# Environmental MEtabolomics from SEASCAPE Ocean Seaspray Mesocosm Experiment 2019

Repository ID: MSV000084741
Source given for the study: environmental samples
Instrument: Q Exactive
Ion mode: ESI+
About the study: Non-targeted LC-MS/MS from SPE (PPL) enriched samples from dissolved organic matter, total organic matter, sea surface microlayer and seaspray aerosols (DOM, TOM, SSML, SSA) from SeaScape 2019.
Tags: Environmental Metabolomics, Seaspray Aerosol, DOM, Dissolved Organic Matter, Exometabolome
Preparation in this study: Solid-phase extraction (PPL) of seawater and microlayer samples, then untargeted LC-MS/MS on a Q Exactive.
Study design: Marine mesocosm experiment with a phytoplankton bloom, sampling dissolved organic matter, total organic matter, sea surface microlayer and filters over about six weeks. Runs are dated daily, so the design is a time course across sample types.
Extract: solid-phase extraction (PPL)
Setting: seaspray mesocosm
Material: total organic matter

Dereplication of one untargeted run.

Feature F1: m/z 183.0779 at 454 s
INTENSE, 30-100%: m/z 98.984 [H4O4P+ (C6H12 lost)], 127.015 [C2H8O4P+ (C4H8 lost)]
MODERATE, 10-30%: m/z 155.047 [C4H12O4P+ (C2H4 lost)]
FAINT, 0-10%: m/z 116.995
Assignment: Best structure, with high confidence: Triethyl phosphate, CCOP(=O)(OCC)OCC (C6H15O4P, [M+H]+).
Structure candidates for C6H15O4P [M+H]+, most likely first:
- Triethyl phosphate, CCOP(=O)(OCC)OCC: 0.98
- other: 0.02

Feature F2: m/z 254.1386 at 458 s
INTENSE, 30-100%: m/z 236.128 [C13H18NO3+ (H2O lost)]
MODERATE, 10-30%: m/z 162.091 [C10H12NO+ (C3H8O3 lost)], 176.107 [C11H14NO+ (C2H6O3 lost)], 204.102 [C12H14NO2+ (CH6O2 lost)], 254.136 [C13H20NO4+ (precursor)]
FAINT, 0-10%: m/z 88.087, 138.055 [C7H8NO2+], 151.075, 180.101, 182.015, 194.117 [C11H16NO2+ (C2H4O2 lost)], 208.133, 222.095, 222.113 [C12H16NO3+ (CH4O lost)], 226.025
Assignment: Ion C13H20NO4+, likely [M+H]+ of C13H19NO4; structure open.

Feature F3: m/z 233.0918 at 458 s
INTENSE, 30-100%: m/z 147.055 [C8H7N2O+ (C4H6O2 lost)], 233.092 [C12H13N2O3+ (precursor)]
FAINT, 0-10%: m/z 87.044 [C4H7O2+], 105.033 [C7H5O+], 131.085, 145.101 [C11H13+ (CN2O3 lost)], 159.081 [C11H11O+ (CH2N2O2 lost)], 159.117, 161.071 [C9H9N2O+ (C3H4O2 lost)], 173.096, 173.132, 187.075, 187.111, 188.079, 201.066 [C11H9N2O2+ (CH4O lost)], 201.093, 205.120, 215.105
Assignment: Ion C12H13N2O3+, likely [M+H]+ of C12H12N2O3; structure open.
Structure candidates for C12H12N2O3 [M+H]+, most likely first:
- methyl 3-(4-oxoquinazolin-3-yl)propanoate, COC(=O)CCn1cnc2ccccc2c1=O: 0.23
- other: 0.77

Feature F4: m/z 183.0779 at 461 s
INTENSE, 30-100%: m/z 98.984 [H4O4P+ (C6H12 lost)], 127.015 [C2H8O4P+ (C4H8 lost)]
MODERATE, 10-30%: m/z 155.047 [C4H12O4P+ (C2H4 lost)]
FAINT, 0-10%: m/z 116.995, 183.079 [C6H16O4P+ (precursor)]
Assignment: Best structure, with high confidence: Triethyl phosphate, CCOP(=O)(OCC)OCC (C6H15O4P, [M+H]+). Class: Organic phosphoric acids and derivatives.
Structure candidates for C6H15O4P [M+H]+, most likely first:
- Triethyl phosphate, CCOP(=O)(OCC)OCC: 0.98
- other: 0.02

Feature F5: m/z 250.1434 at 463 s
INTENSE, 30-100%: m/z 120.081 [C8H10N+]
MODERATE, 10-30%: m/z 74.060 [C3H8NO+], 99.044 [C5H7O2+], 176.107 [C11H14NO+ (C3H6O2 lost)], 205.096
FAINT, 0-10%: m/z 150.091, 190.085, 194.117, 204.101 [C12H14NO2+ (C2H6O lost)], 218.080, 232.095, 232.132 [C14H18NO2+ (H2O lost)]
Assignment: The ion is C14H20NO3+.

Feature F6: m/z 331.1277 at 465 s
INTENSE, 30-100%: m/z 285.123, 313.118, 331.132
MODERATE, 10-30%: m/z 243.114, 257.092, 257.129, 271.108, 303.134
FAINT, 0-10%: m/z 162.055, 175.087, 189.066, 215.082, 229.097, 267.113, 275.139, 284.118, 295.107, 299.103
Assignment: No confident match or formula.

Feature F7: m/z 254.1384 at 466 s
INTENSE, 30-100%: m/z 236.128 [C13H18NO3+ (H2O lost)]
MODERATE, 10-30%: m/z 162.091 [C10H12NO+ (C3H8O3 lost)], 176.107 [C11H14NO+ (C2H6O3 lost)], 204.102 [C12H14NO2+ (CH6O2 lost)], 254.139 [C13H20NO4+ (precursor)]
FAINT, 0-10%: m/z 88.087, 133.065, 138.055 [C7H8NO2+], 180.101, 186.091, 194.119, 222.096, 222.114
Assignment: Ion C13H20NO4+, likely [M+H]+ of C13H19NO4; structure open.

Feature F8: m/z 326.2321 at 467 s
INTENSE, 30-100%: m/z 81.070 [C6H9+], 101.060 [C5H9O2+], 109.065 [C7H9O+], 130.086 [C6H12NO2+], 141.091 [C8H13O2+]
MODERATE, 10-30%: m/z 69.070 [C5H9+], 99.080 [C6H11O+], 118.086 [C5H12NO2+], 258.170 [C13H24NO4+ (C5H8 lost)]
FAINT, 0-10%: m/z 98.060 [C5H8NO+], 186.149, 256.154 [C13H22NO4+ (C5H10 lost)]
Assignment: The ion is C18H32NO4+.

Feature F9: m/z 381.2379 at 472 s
INTENSE, 30-100%: m/z 105.070 [C8H9+], 119.085 [C9H11+], 229.159 [C16H21O+], 246.185 [C16H24NO+], 381.238 [C20H33N2O5+ (precursor)]
MODERATE, 10-30%: m/z 95.085 [C7H11+], 109.101 [C8H13+], 118.050 [C4H8NO3+], 145.101 [C11H13+], 169.101 [C13H13+], 187.148 [C14H19+], 201.164 [C15H21+], 211.148
FAINT, 0-10%: m/z 83.085 [C6H11+], 131.085 [C10H11+], 133.101 [C10H13+], 183.117 [C14H15+], 185.133 [C14H17+]
Assignment: Level 4: C20H32N2O5 | [M+H]+.

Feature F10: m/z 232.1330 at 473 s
INTENSE, 30-100%: m/z 105.033 [C7H5O+], 130.122, 187.075 [C12H11O2+ (C2H7N lost)]
MODERATE, 10-30%: m/z 100.112 [C6H14N+], 159.080 [C11H11O+ (C3H7NO lost)], 172.133, 190.144, 232.134 [C14H18NO2+ (precursor)]
FAINT, 0-10%: m/z 72.044 [C3H6NO+], 72.081 [C4H10N+], 112.112, 131.085 [C10H11+], 176.107, 204.102
Assignment: The ion is C14H18NO2+.

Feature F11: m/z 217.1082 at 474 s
INTENSE, 30-100%: m/z 172.087 [C10H10N3+ (CH3NO lost)], 217.108 [C11H13N4O+ (precursor)]
MODERATE, 10-30%: m/z 190.098 [C10H12N3O+ (HCN lost)]
FAINT, 0-10%: m/z 157.101, 163.051, 171.117, 174.103, 189.090, 189.127
Assignment: Ion C11H13N4O+, likely [M+H]+ of C11H12N4O; structure open.

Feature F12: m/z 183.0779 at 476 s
INTENSE, 30-100%: m/z 98.984, 127.015 [C7H4NaO+ (C4H8 lost)]
MODERATE, 10-30%: m/z 155.047 [C9H8NaO+ (C2H4 lost)], 183.080
FAINT, 0-10%: m/z 95.085, 109.065, 116.995, 123.080 [C8H11O+ (C3HNa lost)], 137.096, 155.085, 165.091, 168.093
Assignment: The ion is C11H12NaO+. Another ion of the same compound would help confirm this.

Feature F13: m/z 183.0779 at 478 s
INTENSE, 30-100%: m/z 98.984, 127.015 [C7H4NaO+ (C4H8 lost)]
MODERATE, 10-30%: m/z 155.047 [C9H8NaO+ (C2H4 lost)], 183.080 [C11H12NaO+ (precursor)]
FAINT, 0-10%: m/z 109.065, 116.995, 123.080 [C8H11O+ (C3HNa lost)], 151.075, 155.085, 165.091
Assignment: The ion is C11H12NaO+. Another ion of the same compound would help confirm this.

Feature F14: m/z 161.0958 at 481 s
INTENSE, 30-100%: m/z 133.065 [C9H9O+ (C2H4 lost)], 161.096 [C11H13O+ (precursor)]
MODERATE, 10-30%: m/z 105.070 [C8H9+ (C3H4O lost)], 133.101 [C10H13+ (CO lost)]
FAINT, 0-10%: m/z 91.054 [C7H7+ (C4H6O lost)], 115.054, 117.070 [C9H9+ (C2H4O lost)], 119.085 [C9H11+ (C2H2O lost)], 143.086 [C11H11+ (H2O lost)], 146.073
Assignment: The ion is C11H13O+.

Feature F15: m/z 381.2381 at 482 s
INTENSE, 30-100%: m/z 105.070 [C8H9+], 119.085 [C9H11+], 229.159 [C16H21O+], 246.185 [C16H24NO+], 381.238 [C20H33N2O5+ (precursor)]
MODERATE, 10-30%: m/z 95.085 [C7H11+], 109.101 [C8H13+], 118.050 [C4H8NO3+], 145.101 [C11H13+], 169.101 [C13H13+], 187.148 [C14H19+], 201.164 [C15H21+], 211.148
FAINT, 0-10%: m/z 106.073, 131.085 [C10H11+], 185.132 [C14H17+], 230.162, 247.189
Assignment: Level 4: C20H33N2O5+.

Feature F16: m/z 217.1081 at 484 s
INTENSE, 30-100%: m/z 172.087 [C10H10N3+ (CH3NO lost)], 217.108 [C11H13N4O+ (precursor)]
MODERATE, 10-30%: m/z 190.097 [C10H12N3O+ (HCN lost)]
FAINT, 0-10%: m/z 157.101, 163.050, 171.117, 174.103, 189.089
Assignment: Ion C11H13N4O+, likely [M+H]+ of C11H12N4O; structure open.

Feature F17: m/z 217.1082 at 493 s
INTENSE, 30-100%: m/z 172.087 [C10H10N3+ (CH3NO lost)], 217.108 [C11H13N4O+ (precursor)]
MODERATE, 10-30%: m/z 190.097 [C10H12N3O+ (HCN lost)]
FAINT, 0-10%: m/z 174.103
Assignment: Ion C11H13N4O+, likely [M+H]+ of C11H12N4O; structure open.

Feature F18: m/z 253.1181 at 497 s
INTENSE, 30-100%: m/z 253.118 [C12H17N2O4+ (precursor)]
MODERATE, 10-30%: m/z 161.071 [C9H9N2O+ (C3H8O3 lost)], 193.097 [C10H13N2O2+ (C2H4O2 lost)], 221.092 [C11H13N2O3+ (CH4O lost)]
FAINT, 0-10%: m/z 145.076, 147.055 [C8H7N2O+], 175.058, 175.074, 175.112, 189.066 [C10H9N2O2+ (C2H8O2 lost)], 194.105 [C10H14N2O2+•], 207.101, 208.097 [C11H14NO3+ (CH3NO lost)], 225.107, 235.131
Assignment: Ion C12H17N2O4+, likely [M+H]+ of C12H16N2O4; structure open.
Structure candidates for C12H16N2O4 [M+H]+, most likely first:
- methyl 3-[5-(3-methoxy-3-oxopropyl)pyrazin-2-yl]propanoate, COC(=O)CCc1cnc(CCC(=O)OC)cn1: 0.11
- other: 0.89

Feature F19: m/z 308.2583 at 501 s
INTENSE, 30-100%: m/z 69.070 [C5H9+], 104.071 [C4H10NO2+], 116.071 [C5H10NO2+], 170.118 [C9H16NO2+], 172.133 [C9H18NO2+], 238.181 [C14H24NO2+ (C5H10 lost)], 240.196 [C14H26NO2+ (C5H8 lost)]
MODERATE, 10-30%: m/z 59.049 [C3H7O+], 87.044 [C4H7O2+], 98.060 [C5H8NO+], 102.055 [C4H8NO2+], 166.159 [C11H20N+], 184.134 [C10H18NO2+], 241.199, 308.260 [C19H34NO2+ (precursor)]
FAINT, 0-10%: m/z 86.060 [C4H8NO+], 171.122, 239.184
Assignment: The ion is C19H34NO2+.

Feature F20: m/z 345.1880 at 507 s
INTENSE, 30-100%: m/z 273.167 [C12H26NaO5+ (C3H4O2 lost)], 345.188 [C15H30NaO7+ (precursor)]
FAINT, 0-10%: m/z 274.171
Assignment: Ion C15H30NaO7+, likely [M+Na]+ of C15H30O7; structure open.
Structure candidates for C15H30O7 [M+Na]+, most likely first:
- CC(O)COC(C)COC(C)COC(C)COCCC(=O)O: 0.22
- CC(O)COC(C)COC(C)COC(C)COC(C)C(=O)O (in silico): 0.12
- CCCCOCCOCCOCCOCCOCCC(=O)O: 0.07
- other: 0.59

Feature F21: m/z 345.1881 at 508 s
INTENSE, 30-100%: m/z 273.167 [C12H26NaO5+ (C3H4O2 lost)], 345.188 [C15H30NaO7+ (precursor)]
FAINT, 0-10%: m/z 274.170
Assignment: Ion C15H30NaO7+, likely [M+Na]+ of C15H30O7; structure open.
Structure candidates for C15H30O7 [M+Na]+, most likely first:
- CC(O)COC(C)COC(C)COC(C)COCCC(=O)O: 0.22
- CC(O)COC(C)COC(C)COC(C)COC(C)C(=O)O (in silico): 0.12
- CCCCOCCOCCOCCOCCOCCC(=O)O: 0.07
- other: 0.59

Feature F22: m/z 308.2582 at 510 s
INTENSE, 30-100%: m/z 69.070 [C5H9+], 104.070 [C4H10NO2+], 116.071 [C5H10NO2+], 170.118 [C9H16NO2+], 172.133 [C9H18NO2+], 238.180 [C14H24NO2+ (C5H10 lost)], 240.196 [C14H26NO2+ (C5H8 lost)]
MODERATE, 10-30%: m/z 87.044 [C4H7O2+], 98.060 [C5H8NO+], 102.055 [C4H8NO2+], 166.159 [C11H20N+], 184.133 [C10H18NO2+], 241.199, 308.258 [C19H34NO2+ (precursor)]
FAINT, 0-10%: m/z 59.049 [C3H7O+], 86.060 [C4H8NO+], 152.107 [C9H14NO+], 171.121
Assignment: The ion is C19H34NO2+.

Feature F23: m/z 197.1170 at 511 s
INTENSE, 30-100%: m/z 137.096 [C9H13O+ (C2H4O2 lost)], 179.107 [C11H15O2+ (H2O lost)], 197.116 [C11H17O3+ (precursor)]
MODERATE, 10-30%: m/z 105.070 [C8H9+ (C3H8O3 lost)], 107.085 [C8H11+ (C3H6O3 lost)], 119.085 [C9H11+ (C2H6O3 lost)], 123.080 [C8H11O+ (C3H6O2 lost)], 133.101 [C10H13+ (CH2O2 + H2O lost)], 135.117 [C10H15+ (CH2O3 lost)], 147.081, 161.096 [C11H13O+ (2 H2O lost)], 165.091, 187.054
FAINT, 0-10%: m/z 109.065 [C7H9O+ (C4H8O2 lost)], 137.060 [C8H9O2+ (C3H8O lost)], 151.112 [C10H15O+ (CH2O2 lost)], 169.102, 185.038
Assignment: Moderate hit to Loliolide, CC1(C)CC(O)CC2(C)OC(=O)C=C12; C11H16O3 as [M+H]+. The formula is firmer than the structure.

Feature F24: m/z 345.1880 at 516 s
INTENSE, 30-100%: m/z 273.167 [C12H26NaO5+ (C3H4O2 lost)], 345.188 [C15H30NaO7+ (precursor)]
FAINT, 0-10%: m/z 274.171
Assignment: Ion C15H30NaO7+, likely [M+Na]+ of C15H30O7; structure open.
Structure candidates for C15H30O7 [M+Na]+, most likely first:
- CC(O)COC(C)COC(C)COC(C)COCCC(=O)O: 0.22
- CC(O)COC(C)COC(C)COC(C)COC(C)C(=O)O (in silico): 0.12
- CCCCOCCOCCOCCOCCOCCC(=O)O: 0.07
- other: 0.59

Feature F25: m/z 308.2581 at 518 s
INTENSE, 30-100%: m/z 69.070 [C5H9+], 104.070 [C4H10NO2+], 116.070 [C5H10NO2+], 170.118 [C9H16NO2+], 172.133 [C9H18NO2+], 238.180 [C14H24NO2+ (C5H10 lost)], 240.196 [C14H26NO2+ (C5H8 lost)]
MODERATE, 10-30%: m/z 87.044 [C4H7O2+], 98.060 [C5H8NO+], 102.055 [C4H8NO2+], 166.159 [C11H20N+], 184.133 [C10H18NO2+], 308.258 [C19H34NO2+ (precursor)]
FAINT, 0-10%: m/z 84.081 [C5H10N+], 86.060 [C4H8NO+], 152.107 [C9H14NO+], 227.854, 241.199
Assignment: The ion is C19H34NO2+.

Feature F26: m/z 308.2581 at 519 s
INTENSE, 30-100%: m/z 69.070 [C5H9+], 104.070 [C4H10NO2+], 116.070 [C5H10NO2+], 170.118 [C9H16NO2+], 172.133 [C9H18NO2+], 238.180 [C14H24NO2+ (C5H10 lost)], 240.196 [C14H26NO2+ (C5H8 lost)]
MODERATE, 10-30%: m/z 87.044 [C4H7O2+], 98.060 [C5H8NO+], 102.055 [C4H8NO2+], 166.159 [C11H20N+], 184.133 [C10H18NO2+], 308.260 [C19H34NO2+ (precursor)]
FAINT, 0-10%: m/z 84.081 [C5H10N+], 86.060 [C4H8NO+], 152.107 [C9H14NO+], 227.854, 241.199
Assignment: The ion is C19H34NO2+.

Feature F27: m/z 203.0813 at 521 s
INTENSE, 30-100%: m/z 159.091 [C10H11N2+ (CO2 lost)], 175.086 [C10H11N2O+ (CO lost)], 203.083 [C11H11N2O2+ (precursor)]
FAINT, 0-10%: m/z 131.085, 157.076, 161.059, 175.110
Assignment: The ion is C11H11N2O2+.

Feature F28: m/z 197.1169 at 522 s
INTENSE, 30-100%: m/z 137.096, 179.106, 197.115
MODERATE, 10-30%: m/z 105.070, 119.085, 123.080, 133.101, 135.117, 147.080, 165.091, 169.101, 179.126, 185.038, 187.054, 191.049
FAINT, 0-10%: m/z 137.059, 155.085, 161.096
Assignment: Unassigned.

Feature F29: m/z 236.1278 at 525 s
INTENSE, 30-100%: m/z 148.039 [C8H6NO2+ (C5H12O lost)], 149.023 [C8H5O3+ (C5H13N lost)], 218.117 [C13H16NO2+ (H2O lost)], 236.126 [C13H18NO3+ (precursor)]
MODERATE, 10-30%: m/z 210.112 [C11H16NO3+ (C2H2 lost)], 224.062
FAINT, 0-10%: m/z 71.085 [C5H11+], 88.112 [C5H14N+], 162.091, 176.070, 176.105, 190.121, 192.057, 204.102 [C12H14NO2+ (CH4O lost)], 208.133 [C12H18NO2+ (CO lost)], 216.057, 218.081, 220.051
Assignment: Ion C13H18NO3+, likely [M+H]+ of C13H17NO3; structure open. Class: Benzene and substituted derivatives.
Structure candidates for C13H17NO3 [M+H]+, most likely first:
- 2-(2-methylbutylcarbamoyl)benzoic acid, CCC(C)CNC(=O)c1ccccc1C(=O)O: 0.19
- 2-(3-methylbutylcarbamoyl)benzoic acid, CC(C)CCNC(=O)c1ccccc1C(=O)O: 0.05
- other: 0.76
